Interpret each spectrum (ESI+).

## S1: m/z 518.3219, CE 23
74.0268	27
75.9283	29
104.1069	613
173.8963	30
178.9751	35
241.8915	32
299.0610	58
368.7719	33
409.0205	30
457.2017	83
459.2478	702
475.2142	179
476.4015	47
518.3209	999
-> [M+Na]+ of LPC 16:0, C24H50NO7P. (p = 0.92). RT = 279 s.
Peak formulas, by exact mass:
m/z 518.3209 C24H50NNaO7P+ precursor
m/z 459.2478 C21H41NaO7P+ (C3H9N lost)
m/z 104.1069 C5H14NO+

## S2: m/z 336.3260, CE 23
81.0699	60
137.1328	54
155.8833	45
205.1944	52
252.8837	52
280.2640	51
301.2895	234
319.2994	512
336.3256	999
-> Ion formula probably C22H42NO+. (p = 0.83). RT = 279 s.
Peak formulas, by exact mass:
m/z 336.3256 C22H42NO+ precursor
m/z 319.2994 C22H39O+ (NH3 lost)
m/z 301.2895 C22H37+ (H2O + NH3 lost)
m/z 280.2640 C18H34NO+ (C4H8 lost)
m/z 205.1944 C15H25+
m/z 137.1328 C10H17+
m/z 81.0699 C6H9+

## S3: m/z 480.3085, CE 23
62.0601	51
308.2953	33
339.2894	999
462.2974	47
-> [M+H]+ of LPE 18:1, C23H46NO7P (rule-based lipid annotation). RT = 282 s.
Peak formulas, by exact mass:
m/z 462.2974 C23H45NO6P+ (H2O lost)
m/z 339.2894 C21H39O3+
m/z 62.0601 C2H8NO+

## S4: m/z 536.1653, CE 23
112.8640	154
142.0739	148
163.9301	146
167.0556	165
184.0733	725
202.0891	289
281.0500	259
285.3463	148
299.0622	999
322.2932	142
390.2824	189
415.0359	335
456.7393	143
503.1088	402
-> No annotation. RT = 296 s

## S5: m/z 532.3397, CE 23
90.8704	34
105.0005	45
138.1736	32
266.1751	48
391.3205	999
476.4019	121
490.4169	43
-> Lipid: LPE 22:3 (C27H50NO7P, [M+H]+). RT = 304 s.
Peak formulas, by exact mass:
m/z 391.3205 C25H43O3+
m/z 266.1751 C15H24NO3+

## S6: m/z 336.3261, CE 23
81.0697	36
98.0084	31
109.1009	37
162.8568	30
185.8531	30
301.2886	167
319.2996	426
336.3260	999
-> Composition C22H42NO+; not identified further. (p = 0.99). RT = 308 s.
Peak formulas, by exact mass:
m/z 336.3260 C22H42NO+ precursor
m/z 319.2996 C22H39O+ (NH3 lost)
m/z 301.2886 C22H37+ (H2O + NH3 lost)
m/z 109.1009 C8H13+
m/z 81.0697 C6H9+

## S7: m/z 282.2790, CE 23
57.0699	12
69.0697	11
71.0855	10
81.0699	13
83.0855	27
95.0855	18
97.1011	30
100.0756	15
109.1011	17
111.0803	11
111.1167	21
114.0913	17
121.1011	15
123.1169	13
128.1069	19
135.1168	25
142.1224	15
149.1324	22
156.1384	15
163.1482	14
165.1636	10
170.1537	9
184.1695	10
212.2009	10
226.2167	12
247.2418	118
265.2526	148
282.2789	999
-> Composition C18H36NO+; not identified further. Likely class: Fatty Acyls. May be an in-source fragment. (p = 0.99). RT = 310 s.
Peak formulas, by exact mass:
m/z 282.2789 C18H36NO+ precursor
m/z 265.2526 C18H33O+ (NH3 lost)
m/z 247.2418 C18H31+ (H2O + NH3 lost)
m/z 226.2167 C14H28NO+ (C4H8 lost)
m/z 212.2009 C13H26NO+ (C5H10 lost)
m/z 184.1695 C11H22NO+ (C7H14 lost)
m/z 170.1537 C10H20NO+
m/z 165.1636 C12H21+
m/z 156.1384 C9H18NO+
m/z 149.1324 C11H17+
m/z 142.1224 C8H16NO+
m/z 135.1168 C10H15+
m/z 128.1069 C7H14NO+
m/z 123.1169 C9H15+
m/z 121.1011 C9H13+
m/z 114.0913 C6H12NO+
m/z 111.1167 C8H15+
m/z 111.0803 C7H11O+
m/z 109.1011 C8H13+
m/z 100.0756 C5H10NO+
m/z 97.1011 C7H13+
m/z 95.0855 C7H11+
m/z 83.0855 C6H11+
m/z 81.0699 C6H9+
m/z 71.0855 C5H11+
m/z 69.0697 C5H9+
m/z 57.0699 C4H9+

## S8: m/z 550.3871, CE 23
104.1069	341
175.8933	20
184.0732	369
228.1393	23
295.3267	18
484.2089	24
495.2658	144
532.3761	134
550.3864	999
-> Lipid: LPC 20:1 (C28H56NO7P, [M+H]+). RT = 314 s.
Peak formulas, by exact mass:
m/z 550.3864 C28H57NO7P+ precursor
m/z 532.3761 C28H55NO6P+ (H2O lost)
m/z 184.0732 C5H15NO4P+
m/z 104.1069 C5H14NO+

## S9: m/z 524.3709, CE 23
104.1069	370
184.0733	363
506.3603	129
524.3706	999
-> Level 3: LPC 18:0 | C26H54NO7P | [M+H]+. RT = 315 s.
Peak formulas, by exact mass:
m/z 524.3706 C26H55NO7P+ precursor
m/z 506.3603 C26H53NO6P+ (H2O lost)
m/z 184.0733 C5H15NO4P+
m/z 104.1069 C5H14NO+

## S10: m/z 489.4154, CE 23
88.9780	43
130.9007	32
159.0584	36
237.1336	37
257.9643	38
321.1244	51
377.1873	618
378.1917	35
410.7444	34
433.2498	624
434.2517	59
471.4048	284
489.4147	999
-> Unassigned. RT = 337 s

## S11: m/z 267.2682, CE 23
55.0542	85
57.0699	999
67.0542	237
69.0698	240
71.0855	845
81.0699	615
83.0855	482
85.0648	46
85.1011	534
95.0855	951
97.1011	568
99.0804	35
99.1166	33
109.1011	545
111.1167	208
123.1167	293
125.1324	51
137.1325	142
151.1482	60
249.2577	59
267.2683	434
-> Composition C18H35O+; not identified further. Likely class: Fatty Acyls. (p = 1.00). RT = 340 s.
Peak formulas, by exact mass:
m/z 267.2683 C18H35O+ precursor
m/z 249.2577 C18H33+ (H2O lost)
m/z 151.1482 C11H19+
m/z 137.1325 C10H17+
m/z 125.1324 C9H17+
m/z 123.1167 C9H15+
m/z 111.1167 C8H15+
m/z 109.1011 C8H13+
m/z 97.1011 C7H13+
m/z 95.0855 C7H11+
m/z 85.1011 C6H13+
m/z 85.0648 C5H9O+
m/z 83.0855 C6H11+
m/z 81.0699 C6H9+
m/z 71.0855 C5H11+
m/z 69.0698 C5H9+
m/z 67.0542 C5H7+
m/z 57.0699 C4H9+
m/z 55.0542 C4H7+

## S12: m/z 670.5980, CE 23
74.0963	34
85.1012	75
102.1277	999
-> The ion is best explained as C40H80NO6+. RT = 344 s.
Peak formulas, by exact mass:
m/z 85.1012 C6H13+

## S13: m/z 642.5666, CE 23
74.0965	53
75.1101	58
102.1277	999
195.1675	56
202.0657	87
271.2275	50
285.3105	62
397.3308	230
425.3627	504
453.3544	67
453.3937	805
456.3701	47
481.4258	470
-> Composition C38H76NO6+; not identified further. Likely class: Glycerolipids. (p = 1.00). RT = 349 s.
Peak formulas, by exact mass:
m/z 481.4258 C30H57O4+
m/z 453.3937 C28H53O4+
m/z 425.3627 C26H49O4+
m/z 397.3308 C24H45O4+
m/z 271.2275 C16H31O3+

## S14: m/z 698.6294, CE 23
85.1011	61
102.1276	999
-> Precursor ion composition C42H84NO6+; no structure assigned. RT = 352 s.
Peak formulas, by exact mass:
m/z 85.1011 C6H13+

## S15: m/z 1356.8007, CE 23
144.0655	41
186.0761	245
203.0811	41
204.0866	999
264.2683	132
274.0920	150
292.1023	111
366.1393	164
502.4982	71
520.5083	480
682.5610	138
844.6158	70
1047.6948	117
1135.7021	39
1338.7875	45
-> Likely formula C65H117N3O26 ([M+H]+, ion C65H118N3O26+). Likely class: Sphingolipids. (p = 0.99). RT = 358 s.
Peak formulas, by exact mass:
m/z 1338.7875 C65H116N3O25+ (H2O lost)
m/z 1047.6948 C54H99N2O17+
m/z 844.6158 C46H86NO12+
m/z 502.4982 C34H64NO+
m/z 366.1393 C14H24NO10+
m/z 292.1023 C11H18NO8+
m/z 274.0920 C11H16NO7+
m/z 264.2683 C18H34N+
m/z 204.0866 C8H14NO5+
m/z 203.0811 C11H11N2O2+
m/z 186.0761 C8H12NO4+
m/z 144.0655 C6H10NO3+
Candidates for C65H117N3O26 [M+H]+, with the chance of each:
GM2 d18:1/16:0, CCCCCCCCCCCCCC=CC(O)C(COC1OC(CO)C(OC2OC(CO)C(OC3OC(CO)C(O)C(O)C3NC(C)=O)C(OC3(C(=O)O)CC(O)C(NC(C)=O)C(C(O)C(O)CO)O3)C2O)C(O)C1O)NC(=O)CCCCCCCCCCCCCCC, p=47%
GM2 d20:1/14:0, CCCCCCCCCCCCCCCC=CC(O)C(COC1OC(CO)C(OC2OC(CO)C(OC3OC(CO)C(O)C(O)C3NC(C)=O)C(OC3(C(=O)O)CC(O)C(NC(C)=O)C(C(O)C(O)CO)O3)C2O)C(O)C1O)NC(=O)CCCCCCCCCCCCC, p=4%
CCCCCCCCCCCCCC=CC(O)C(COC1OC(CO)C(OC2OC(CO)C(OC3OC(COC4(C(=O)O)CC(O)C(NC(C)=O)C(C(O)C(O)CO)O4)C(O)C(O)C3NC(C)=O)C(O)C2O)C(O)C1O)NC(=O)CCCCCCCCCCCCCCC, p=4%
something else, p=45%

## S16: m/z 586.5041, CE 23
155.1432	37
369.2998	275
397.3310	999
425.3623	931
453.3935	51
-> Likely formula C34H64O6 ([M+NH4]+, ion C34H68NO6+). Likely class: Glycerolipids. (p = 0.99). RT = 359 s.
Peak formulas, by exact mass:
m/z 453.3935 C28H53O4+
m/z 425.3623 C26H49O4+
m/z 397.3310 C24H45O4+
m/z 369.2998 C22H41O4+

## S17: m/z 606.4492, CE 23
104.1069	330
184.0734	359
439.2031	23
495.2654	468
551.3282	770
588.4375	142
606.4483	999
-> Fragments are those of a lysophosphatidylcholine. Mass fits LPC 24:1, C32H64NO7P, as [M+H]+. RT = 361 s.
Peak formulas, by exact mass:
m/z 606.4483 C32H65NO7P+ precursor
m/z 588.4375 C32H63NO6P+ (H2O lost)
m/z 184.0734 C5H15NO4P+
m/z 104.1069 C5H14NO+

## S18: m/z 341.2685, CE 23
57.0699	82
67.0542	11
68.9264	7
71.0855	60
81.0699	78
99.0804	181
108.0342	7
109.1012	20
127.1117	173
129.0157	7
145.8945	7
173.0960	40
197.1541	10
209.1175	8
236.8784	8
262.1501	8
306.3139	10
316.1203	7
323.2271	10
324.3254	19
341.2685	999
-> Composition C20H37O4+; not identified further. (p = 0.98). RT = 363 s.
Peak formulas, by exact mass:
m/z 341.2685 C20H37O4+ precursor
m/z 197.1541 C12H21O2+
m/z 173.0960 C12H13O+
m/z 127.1117 C8H15O+
m/z 109.1012 C8H13+
m/z 99.0804 C6H11O+
m/z 81.0699 C6H9+
m/z 71.0855 C5H11+
m/z 67.0542 C5H7+
m/z 57.0699 C4H9+

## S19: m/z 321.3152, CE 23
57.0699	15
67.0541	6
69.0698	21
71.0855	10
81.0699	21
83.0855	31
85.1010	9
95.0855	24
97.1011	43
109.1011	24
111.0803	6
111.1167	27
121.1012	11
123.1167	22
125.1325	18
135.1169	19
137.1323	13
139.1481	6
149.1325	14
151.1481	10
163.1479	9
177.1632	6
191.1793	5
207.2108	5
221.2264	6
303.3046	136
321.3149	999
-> Composition C22H41O+; not identified further. Likely class: Fatty Acyls. (p = 1.00). RT = 364 s.
Peak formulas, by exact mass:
m/z 321.3149 C22H41O+ precursor
m/z 303.3046 C22H39+ (H2O lost)
m/z 221.2264 C16H29+
m/z 177.1632 C13H21+
m/z 163.1479 C12H19+
m/z 151.1481 C11H19+
m/z 149.1325 C11H17+
m/z 139.1481 C10H19+
m/z 137.1323 C10H17+
m/z 135.1169 C10H15+
m/z 125.1325 C9H17+
m/z 123.1167 C9H15+
m/z 121.1012 C9H13+
m/z 111.1167 C8H15+
m/z 111.0803 C7H11O+
m/z 109.1011 C8H13+
m/z 97.1011 C7H13+
m/z 95.0855 C7H11+
m/z 85.1010 C6H13+
m/z 83.0855 C6H11+
m/z 81.0699 C6H9+
m/z 71.0855 C5H11+
m/z 69.0698 C5H9+
m/z 67.0541 C5H7+
m/z 57.0699 C4H9+

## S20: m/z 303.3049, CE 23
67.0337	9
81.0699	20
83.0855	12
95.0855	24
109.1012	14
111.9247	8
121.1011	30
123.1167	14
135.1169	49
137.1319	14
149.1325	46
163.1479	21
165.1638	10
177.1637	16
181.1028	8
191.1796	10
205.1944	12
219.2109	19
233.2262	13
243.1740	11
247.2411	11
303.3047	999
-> Composition C22H39+; not identified further. May be an in-source fragment. (p = 1.00). RT = 366 s.
Peak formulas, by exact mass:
m/z 303.3047 C22H39+ precursor
m/z 247.2411 C18H31+ (C4H8 lost)
m/z 233.2262 C17H29+ (C5H10 lost)
m/z 219.2109 C16H27+ (C6H12 lost)
m/z 205.1944 C15H25+ (C7H14 lost)
m/z 191.1796 C14H23+
m/z 177.1637 C13H21+
m/z 165.1638 C12H21+
m/z 163.1479 C12H19+
m/z 149.1325 C11H17+
m/z 137.1319 C10H17+
m/z 135.1169 C10H15+
m/z 123.1167 C9H15+
m/z 121.1011 C9H13+
m/z 109.1012 C8H13+
m/z 95.0855 C7H11+
m/z 83.0855 C6H11+
m/z 81.0699 C6H9+

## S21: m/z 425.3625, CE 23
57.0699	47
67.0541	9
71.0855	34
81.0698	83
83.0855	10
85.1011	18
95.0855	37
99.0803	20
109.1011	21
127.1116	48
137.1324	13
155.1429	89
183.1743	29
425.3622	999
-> Composition C26H49O4+; not identified further. May be an in-source fragment. (p = 1.00). RT = 371 s.
Peak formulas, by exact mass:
m/z 425.3622 C26H49O4+ precursor
m/z 183.1743 C12H23O+
m/z 155.1429 C10H19O+
m/z 137.1324 C10H17+
m/z 127.1116 C8H15O+
m/z 109.1011 C8H13+
m/z 99.0803 C6H11O+
m/z 95.0855 C7H11+
m/z 85.1011 C6H13+
m/z 83.0855 C6H11+
m/z 81.0698 C6H9+
m/z 71.0855 C5H11+
m/z 67.0541 C5H7+
m/z 57.0699 C4H9+

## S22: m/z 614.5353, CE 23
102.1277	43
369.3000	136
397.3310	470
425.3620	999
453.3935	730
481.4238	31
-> Likely formula C36H68O6 ([M+NH4]+, ion C36H72NO6+). Likely class: Glycerolipids. (p = 0.98). RT = 373 s.
Peak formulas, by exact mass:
m/z 453.3935 C28H53O4+
m/z 425.3620 C26H49O4+
m/z 397.3310 C24H45O4+
m/z 369.3000 C22H41O4+

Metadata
Species: Homo sapiens
Instrument: Thermo Orbitrap Exploris 240
Strain: HFF-hTERT fibroblasts
Material: cultured fibroblast cells
Time: 72 hours post infection
Treatment: HCMV infection (TB40/E-GFP)
Sample: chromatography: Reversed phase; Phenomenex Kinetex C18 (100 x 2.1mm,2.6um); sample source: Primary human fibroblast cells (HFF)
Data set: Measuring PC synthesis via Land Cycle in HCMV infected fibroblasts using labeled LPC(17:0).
